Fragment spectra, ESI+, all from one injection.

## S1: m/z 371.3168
111.040	123
129.056	984	C6H9O3+
147.064	999	C6H11O4+
147.106	51
236.907	211
241.177	466
248.895	208
255.036	160
259.187	81
260.184	193
301.884	90
329.076	138
352.156	208
369.285	111
Call: The ion is C22H43O4+. Elutes at 3.4 min.

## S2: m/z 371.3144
101.062	186
114.137	224
129.054	999	C6H9O3+
147.066	501	C6H11O4+
164.091	117
190.945	143
220.909	146
259.190	326	C14H27O4+
286.829	108
293.167	160
304.032	114
347.131	163
349.005	134
349.296	119
Call: The ion is C22H43O4+. Elutes at 3.9 min.

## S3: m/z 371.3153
97.064	41	C6H9O+
101.060	304	C5H9O2+
111.044	183	C6H7O2+
129.055	894	C6H9O3+
130.059	106
147.065	999	C6H11O4+
148.066	66
241.181	328	C14H25O3+
259.188	591	C14H27O4+
260.195	132
371.316	75	precursor
Call: Likely formula C22H42O4 ([M+H]+, ion C22H43O4+). Class: Fatty Acyls. Elutes at 8.4 min.
Ranked candidates for C22H42O4 [M+H]+: 30% Di(2-ethylhexyl) adipate, CCCCC(CC)COC(=O)CCCCC(=O)OCC(CC)CCCC; 5% bis(2,2,4-trimethylpentyl) hexanedioate, CC(C)CC(C)(C)COC(=O)CCCCC(=O)OCC(C)(C)CC(C)C; 4% Dioctyl adipate, CCCCCCCCOC(=O)CCCCC(=O)OCCCCCCCC; 61% none of these

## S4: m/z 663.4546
195.128	120
327.076	134	C18H16O4P+
353.198	137
383.142	368	C22H24O4P+
384.145	188
439.204	679	C26H32O4P+
440.208	237
495.268	999	C30H40O4P+
496.273	129
551.328	676	C34H48O4P+
552.345	155
607.386	485
608.397	142
663.454	831	precursor
Call: [M+H]+ of C42H63O4P. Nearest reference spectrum Tris(2,4-di-tert-butylphenyl)phosphate, CC(C)(C)c1ccc(OP(=O)(Oc2ccc(C(C)(C)C)cc2C(C)(C)C)Oc2ccc(C(C)(C)C)cc2C(C)(C)C)c(C(C)(C)C)c1; the fit is partial, so an isomer is as likely. Class: Organic acids and derivatives > Organic phosphoric acids and derivatives. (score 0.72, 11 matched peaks). Elutes at 9.2 min.

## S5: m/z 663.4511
251.044	47
261.264	38
327.080	255
383.139	302	C22H24O4P+
384.150	74
439.200	355	C26H32O4P+
440.205	57
495.265	690	C30H40O4P+
496.267	203
551.328	409	C34H48O4P+
552.341	101
607.398	283
608.391	120
663.451	999	precursor
Call: Level 3: C42H63O4P | [M+H]+ | Tris(2,4-di-tert-butylphenyl)phosphate or isomer | CC(C)(C)c1ccc(OP(=O)(Oc2ccc(C(C)(C)C)cc2C(C)(C)C)Oc2ccc(C(C)(C)C)cc2C(C)(C)C)c(C(C)(C)C)c1. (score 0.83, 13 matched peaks). Elutes at 9.2 min.

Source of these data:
MS platform: maXis
Study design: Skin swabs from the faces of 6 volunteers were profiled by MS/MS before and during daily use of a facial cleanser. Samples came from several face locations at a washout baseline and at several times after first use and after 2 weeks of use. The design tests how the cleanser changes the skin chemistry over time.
Run type: blank
Study: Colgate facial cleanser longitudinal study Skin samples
